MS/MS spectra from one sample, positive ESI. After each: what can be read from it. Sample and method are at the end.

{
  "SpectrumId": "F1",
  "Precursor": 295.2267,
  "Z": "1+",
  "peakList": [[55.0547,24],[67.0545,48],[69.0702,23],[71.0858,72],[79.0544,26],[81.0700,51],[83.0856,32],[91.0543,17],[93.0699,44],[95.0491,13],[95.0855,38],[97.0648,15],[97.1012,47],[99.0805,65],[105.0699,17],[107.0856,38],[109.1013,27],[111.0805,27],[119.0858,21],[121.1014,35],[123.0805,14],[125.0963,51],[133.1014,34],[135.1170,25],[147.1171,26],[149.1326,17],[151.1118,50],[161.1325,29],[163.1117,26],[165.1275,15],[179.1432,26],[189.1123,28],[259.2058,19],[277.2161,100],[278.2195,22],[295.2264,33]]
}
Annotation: Composition C18H31O3+; not identified further. Eluted at 3.9 min.
Peak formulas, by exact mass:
- m/z 55.0547 C4H7+
- m/z 67.0545 C5H7+
- m/z 69.0702 C5H9+
- m/z 71.0858 C5H11+
- m/z 79.0544 C6H7+
- m/z 81.0700 C6H9+
- m/z 83.0856 C6H11+
- m/z 91.0543 C7H7+
- m/z 93.0699 C7H9+
- m/z 95.0491 C6H7O+
- m/z 95.0855 C7H11+
- m/z 97.0648 C6H9O+ (loss of C12H22O2)
- m/z 97.1012 C7H13+ (loss of C11H18O3)
- m/z 99.0805 C6H11O+ (loss of C12H20O2)
- m/z 105.0699 C8H9+ (loss of C10H22O3)
- m/z 107.0856 C8H11+ (loss of C10H20O3)
- m/z 109.1013 C8H13+ (loss of C10H18O3)
- m/z 111.0805 C7H11O+ (loss of C11H20O2)
- m/z 119.0858 C9H11+ (loss of C9H20O3)
- m/z 121.1014 C9H13+ (loss of C9H18O3)
- m/z 123.0805 C8H11O+ (loss of C10H20O2)
- m/z 125.0963 C8H13O+ (loss of C10H18O2)
- m/z 133.1014 C10H13+ (loss of C8H18O3)
- m/z 135.1170 C10H15+ (loss of C8H16O3)
- m/z 147.1171 C11H15+ (loss of C7H16O3)
- m/z 149.1326 C11H17+ (loss of C7H14O3)
- m/z 151.1118 C10H15O+ (loss of C8H16O2)
- m/z 161.1325 C12H17+ (loss of C6H14O3)
- m/z 163.1117 C11H15O+ (loss of C7H16O2)
- m/z 165.1275 C11H17O+ (loss of C7H14O2)
- m/z 179.1432 C12H19O+ (loss of C6H12O2)
- m/z 259.2058 C18H27O+ (loss of 2 H2O)
- m/z 277.2161 C18H29O2+ (loss of H2O)
- m/z 295.2264 precursor

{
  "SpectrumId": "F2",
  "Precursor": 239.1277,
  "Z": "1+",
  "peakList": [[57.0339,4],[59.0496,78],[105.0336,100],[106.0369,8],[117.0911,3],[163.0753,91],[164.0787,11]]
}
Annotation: Likely formula C13H18O4 ([M+H]+, ion C13H19O4+). Eluted at 3.9 min.
Peak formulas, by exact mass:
- m/z 59.0496 C3H7O+ (loss of C10H12O3)
- m/z 105.0336 C7H5O+ (loss of C6H14O3)
- m/z 163.0753 C10H11O2+ (loss of C3H8O2)
Structure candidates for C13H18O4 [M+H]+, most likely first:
- 1-(1-hydroxypropan-2-yloxy)propan-2-yl benzoate, CC(CO)OCC(C)OC(=O)c1ccccc1 (0.05)
- 3-(3-hydroxypropoxy)propyl benzoate, O=C(OCCCOCCCO)c1ccccc1 (0.04)
- 1-(2-hydroxypropoxy)propan-2-yl benzoate, CC(O)COCC(C)OC(=O)c1ccccc1 (0.03)
- none of these (0.88)

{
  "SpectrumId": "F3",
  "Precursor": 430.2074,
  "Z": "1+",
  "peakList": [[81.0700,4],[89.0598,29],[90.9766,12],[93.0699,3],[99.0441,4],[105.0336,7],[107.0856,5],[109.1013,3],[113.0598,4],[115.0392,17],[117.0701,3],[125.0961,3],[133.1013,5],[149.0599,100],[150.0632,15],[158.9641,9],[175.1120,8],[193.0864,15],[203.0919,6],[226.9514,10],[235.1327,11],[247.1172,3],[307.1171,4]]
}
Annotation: Likely formula C20H28O9 ([M+NH4]+, ion C20H32NO9+). Eluted at 4.0 min.
Peak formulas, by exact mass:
- m/z 89.0598 C4H9O2+
- m/z 105.0336 C7H5O+
- m/z 107.0856 C8H11+
- m/z 113.0598 C6H9O2+
- m/z 115.0392 C5H7O3+
- m/z 133.1013 C10H13+
- m/z 149.0599 C9H9O2+
- m/z 175.1120 C12H15O+
- m/z 193.0864 C11H13O3+
- m/z 203.0919 C9H15O5+
- m/z 235.1327 C14H19O3+ (loss of C6H13NO6)
Structure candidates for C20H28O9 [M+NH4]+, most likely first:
- O=C(CCCC(=O)OCCOCCOC(=O)c1ccccc1)OCCOCCO (in silico) (0.12)
- none of these (0.88)

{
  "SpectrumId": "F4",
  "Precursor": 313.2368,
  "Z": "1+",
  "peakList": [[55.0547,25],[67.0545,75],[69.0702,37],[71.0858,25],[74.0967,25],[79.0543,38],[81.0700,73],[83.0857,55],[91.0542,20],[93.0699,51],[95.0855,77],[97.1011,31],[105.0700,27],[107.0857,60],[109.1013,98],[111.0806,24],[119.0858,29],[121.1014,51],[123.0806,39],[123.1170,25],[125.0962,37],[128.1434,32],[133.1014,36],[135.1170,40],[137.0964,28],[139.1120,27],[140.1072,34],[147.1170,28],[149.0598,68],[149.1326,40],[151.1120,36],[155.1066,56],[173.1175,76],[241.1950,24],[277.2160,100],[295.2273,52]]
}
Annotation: Composition C18H33O4+; not identified further. Eluted at 3.9 min.
Peak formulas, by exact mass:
- m/z 55.0547 C4H7+
- m/z 67.0545 C5H7+
- m/z 69.0702 C5H9+
- m/z 71.0858 C5H11+
- m/z 79.0543 C6H7+
- m/z 81.0700 C6H9+
- m/z 83.0857 C6H11+
- m/z 91.0542 C7H7+
- m/z 93.0699 C7H9+
- m/z 95.0855 C7H11+
- m/z 97.1011 C7H13+
- m/z 105.0700 C8H9+
- m/z 107.0857 C8H11+
- m/z 109.1013 C8H13+
- m/z 111.0806 C7H11O+
- m/z 119.0858 C9H11+ (loss of C9H22O4)
- m/z 121.1014 C9H13+ (loss of C9H20O4)
- m/z 123.0806 C8H11O+ (loss of C10H22O3)
- m/z 123.1170 C9H15+ (loss of C9H18O4)
- m/z 125.0962 C8H13O+ (loss of C10H20O3)
- m/z 133.1014 C10H13+ (loss of C8H20O4)
- m/z 135.1170 C10H15+ (loss of C8H18O4)
- m/z 137.0964 C9H13O+ (loss of C9H20O3)
- m/z 139.1120 C9H15O+ (loss of C9H18O3)
- m/z 147.1170 C11H15+ (loss of C7H18O4)
- m/z 149.0598 C9H9O2+ (loss of C9H24O2)
- m/z 149.1326 C11H17+ (loss of C7H16O4)
- m/z 151.1120 C10H15O+ (loss of C8H18O3)
- m/z 155.1066 C9H15O2+ (loss of C9H18O2)
- m/z 173.1175 C9H17O3+ (loss of C9H16O)
- m/z 241.1950 C18H25+ (loss of H8O4)
- m/z 277.2160 C18H29O2+ (loss of 2 H2O)
- m/z 295.2273 C18H31O3+ (loss of H2O)

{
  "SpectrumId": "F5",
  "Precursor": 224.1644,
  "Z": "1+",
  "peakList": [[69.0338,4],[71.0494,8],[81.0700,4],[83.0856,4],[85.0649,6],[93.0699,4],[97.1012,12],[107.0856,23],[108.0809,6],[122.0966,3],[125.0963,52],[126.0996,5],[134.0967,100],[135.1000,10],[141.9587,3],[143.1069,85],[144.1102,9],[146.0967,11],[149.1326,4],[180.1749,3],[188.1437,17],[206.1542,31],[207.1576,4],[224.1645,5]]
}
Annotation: Composition C13H22NO2+; not identified further. Eluted at 3.8 min.
Peak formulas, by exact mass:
- m/z 71.0494 C4H7O+ (loss of C9H15NO)
- m/z 83.0856 C6H11+ (loss of C7H11NO2)
- m/z 85.0649 C5H9O+ (loss of C8H13NO)
- m/z 97.1012 C7H13+ (loss of C6H9NO2)
- m/z 107.0856 C8H11+ (loss of C5H11NO2)
- m/z 108.0809 C7H10N+ (loss of C6H12O2)
- m/z 125.0963 C8H13O+ (loss of C5H9NO)
- m/z 134.0967 C9H12N+ (loss of C4H10O2)
- m/z 143.1069 C8H15O2+ (loss of C5H7N)
- m/z 146.0967 C10H12N+ (loss of C3H10O2)
- m/z 188.1437 C13H18N+ (loss of 2 H2O)
- m/z 206.1542 C13H20NO+ (loss of H2O)
- m/z 224.1645 precursor

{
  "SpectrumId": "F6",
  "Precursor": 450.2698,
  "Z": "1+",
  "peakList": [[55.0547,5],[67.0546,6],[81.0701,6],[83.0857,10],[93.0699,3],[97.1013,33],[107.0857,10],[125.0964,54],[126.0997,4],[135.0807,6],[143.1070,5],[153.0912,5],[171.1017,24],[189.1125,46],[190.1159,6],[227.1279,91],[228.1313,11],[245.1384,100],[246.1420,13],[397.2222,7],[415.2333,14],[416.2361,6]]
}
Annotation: Tentative composition C21H40NO9+. Eluted at 4.0 min.
Peak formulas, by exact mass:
- m/z 55.0547 C4H7+
- m/z 67.0546 C5H7+
- m/z 81.0701 C6H9+
- m/z 83.0857 C6H11+
- m/z 97.1013 C7H13+
- m/z 107.0857 C8H11+
- m/z 125.0964 C8H13O+
- m/z 135.0807 C9H11O+
- m/z 143.1070 C8H15O2+
- m/z 153.0912 C9H13O2+
- m/z 171.1017 C9H15O3+
- m/z 189.1125 C9H17O4+
- m/z 227.1279 C12H19O4+
- m/z 245.1384 C12H21O5+
- m/z 397.2222 C21H33O7+ (loss of 2 H2O + NH3)
- m/z 415.2333 C21H35O8+ (loss of H2O + NH3)

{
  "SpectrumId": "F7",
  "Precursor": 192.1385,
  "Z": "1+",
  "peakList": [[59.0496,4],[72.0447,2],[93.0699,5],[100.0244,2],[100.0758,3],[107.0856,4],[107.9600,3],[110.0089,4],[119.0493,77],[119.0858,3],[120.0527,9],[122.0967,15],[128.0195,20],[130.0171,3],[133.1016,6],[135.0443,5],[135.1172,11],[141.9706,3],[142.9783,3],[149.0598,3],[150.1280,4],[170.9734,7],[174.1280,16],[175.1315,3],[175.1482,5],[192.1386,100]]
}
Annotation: Likely formula C12H17NO ([M+H]+, ion C12H18NO+). Eluted at 4.0 min.
Peak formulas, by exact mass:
- m/z 59.0496 C3H7O+ (loss of C9H11N)
- m/z 93.0699 C7H9+ (loss of C5H9NO)
- m/z 100.0758 C5H10NO+ (loss of C7H8)
- m/z 107.0856 C8H11+ (loss of C4H7NO)
- m/z 119.0493 C8H7O+ (loss of C4H11N)
- m/z 119.0858 C9H11+ (loss of C3H7NO)
- m/z 122.0967 C8H12N+ (loss of C4H6O)
- m/z 133.1016 C10H13+ (loss of C2H5NO)
- m/z 135.1172 C10H15+ (loss of C2H3NO)
- m/z 150.1280 C10H16N+ (loss of C2H2O)
- m/z 174.1280 C12H16N+ (loss of H2O)
- m/z 192.1386 precursor
Structure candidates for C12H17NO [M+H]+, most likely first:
- DEET, CCN(CC)C(=O)c1cccc(C)c1 (0.28)
- N,N-diethyl-4-methylbenzamide, CCN(CC)C(=O)c1ccc(C)cc1 (0.08)
- none of these (0.64)

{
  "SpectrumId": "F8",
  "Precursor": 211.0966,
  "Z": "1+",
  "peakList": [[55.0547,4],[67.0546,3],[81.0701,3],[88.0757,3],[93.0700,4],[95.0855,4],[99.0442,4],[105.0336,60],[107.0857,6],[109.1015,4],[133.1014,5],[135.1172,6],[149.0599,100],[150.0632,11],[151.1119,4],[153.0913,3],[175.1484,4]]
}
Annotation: Likely formula C11H14O4 ([M+H]+, ion C11H15O4+). Eluted at 4.0 min.
Peak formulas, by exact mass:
- m/z 95.0855 C7H11+ (loss of C4H4O4)
- m/z 99.0442 C5H7O2+ (loss of C6H8O2)
- m/z 105.0336 C7H5O+ (loss of C4H10O3)
- m/z 107.0857 C8H11+ (loss of C3H4O4)
- m/z 133.1014 C10H13+ (loss of CH2O4)
- m/z 149.0599 C9H9O2+ (loss of C2H6O2)
Structure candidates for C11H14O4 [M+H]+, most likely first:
- 2-(2-Hydroxyethoxy)ethyl benzoate, O=C(OCCOCCO)c1ccccc1 (0.52)
- none of these (0.48)
